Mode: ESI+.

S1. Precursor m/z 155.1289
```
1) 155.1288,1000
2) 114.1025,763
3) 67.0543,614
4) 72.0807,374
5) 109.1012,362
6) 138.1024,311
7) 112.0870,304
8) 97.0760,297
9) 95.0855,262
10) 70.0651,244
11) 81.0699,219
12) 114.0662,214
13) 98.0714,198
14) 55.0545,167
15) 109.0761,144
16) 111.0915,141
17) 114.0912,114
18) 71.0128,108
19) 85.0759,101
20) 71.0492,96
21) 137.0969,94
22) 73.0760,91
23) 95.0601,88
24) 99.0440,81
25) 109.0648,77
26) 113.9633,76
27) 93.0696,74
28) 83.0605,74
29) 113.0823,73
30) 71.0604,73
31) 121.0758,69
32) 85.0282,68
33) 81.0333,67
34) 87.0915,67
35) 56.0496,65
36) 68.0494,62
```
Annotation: Ion formula C7H15N4+; adduct and structure open. Estimated probability 0.99. Retention time: 308 s.
Assigned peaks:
  m/z 55.0545 C4H7+
  m/z 56.0496 C3H6N+
  m/z 67.0543 C5H7+
  m/z 68.0494 C4H6N+
  m/z 70.0651 C4H8N+
  m/z 71.0604 C3H7N2+
  m/z 72.0807 C4H10N+
  m/z 73.0760 C3H9N2+
  m/z 83.0605 C4H7N2+
  m/z 85.0759 C4H9N2+
  m/z 87.0915 C4H11N2+
  m/z 95.0601 C5H7N2+
  m/z 97.0760 C5H9N2+
  m/z 98.0714 C4H8N3+
  m/z 109.0761 C6H9N2+
  m/z 111.0915 C6H11N2+
  m/z 112.0870 C5H10N3+
  m/z 113.0823 C4H9N4+
  m/z 114.1025 C5H12N3+
  m/z 138.1024 C7H12N3+
  m/z 155.1288 C7H15N4+ (precursor)

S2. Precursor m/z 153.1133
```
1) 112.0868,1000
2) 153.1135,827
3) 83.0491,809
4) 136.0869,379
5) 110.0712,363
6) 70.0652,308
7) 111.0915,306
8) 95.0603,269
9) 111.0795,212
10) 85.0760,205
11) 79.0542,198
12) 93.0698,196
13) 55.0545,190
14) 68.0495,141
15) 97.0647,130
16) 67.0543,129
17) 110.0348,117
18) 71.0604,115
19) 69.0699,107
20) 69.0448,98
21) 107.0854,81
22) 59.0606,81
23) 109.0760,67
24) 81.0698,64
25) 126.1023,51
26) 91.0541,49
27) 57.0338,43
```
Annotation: Ion formula C7H13N4+; adduct and structure open. Estimated probability 0.99. Retention time: 310 s.
Assigned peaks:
  m/z 55.0545 C4H7+
  m/z 59.0606 C2H7N2+
  m/z 67.0543 C5H7+
  m/z 68.0495 C4H6N+
  m/z 69.0448 C3H5N2+
  m/z 69.0699 C5H9+
  m/z 70.0652 C4H8N+
  m/z 71.0604 C3H7N2+
  m/z 85.0760 C4H9N2+
  m/z 95.0603 C5H7N2+
  m/z 109.0760 C6H9N2+
  m/z 110.0712 C5H8N3+
  m/z 111.0915 C6H11N2+
  m/z 112.0868 C5H10N3+
  m/z 126.1023 C6H12N3+
  m/z 136.0869 C7H10N3+
  m/z 153.1135 C7H13N4+ (precursor)

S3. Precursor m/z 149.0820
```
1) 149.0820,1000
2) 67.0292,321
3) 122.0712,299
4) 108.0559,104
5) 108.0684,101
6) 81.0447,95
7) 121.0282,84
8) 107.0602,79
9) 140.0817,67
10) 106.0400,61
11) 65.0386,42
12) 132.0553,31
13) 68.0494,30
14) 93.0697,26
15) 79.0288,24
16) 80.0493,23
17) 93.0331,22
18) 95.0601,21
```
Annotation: Ion formula C7H9N4+; adduct and structure open. Estimated probability 1.00. Retention time: 311 s.
Assigned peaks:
  m/z 65.0386 C5H5+
  m/z 67.0292 C3H3N2+
  m/z 68.0494 C4H6N+
  m/z 79.0288 C4H3N2+
  m/z 80.0493 C5H6N+
  m/z 81.0447 C4H5N2+
  m/z 95.0601 C5H7N2+
  m/z 106.0400 C5H4N3+
  m/z 107.0602 C6H7N2+
  m/z 108.0559 C5H6N3+
  m/z 108.0684 C6H8N2+•
  m/z 122.0712 C6H8N3+
  m/z 132.0553 C7H6N3+
  m/z 149.0820 C7H9N4+ (precursor)

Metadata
Sample origin: Mus musculus
MS platform: Q Exactive
Preparation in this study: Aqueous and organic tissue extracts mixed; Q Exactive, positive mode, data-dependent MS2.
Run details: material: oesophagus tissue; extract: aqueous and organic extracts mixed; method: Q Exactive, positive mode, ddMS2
Dataset: Mice GIMap Oesophagus Positive
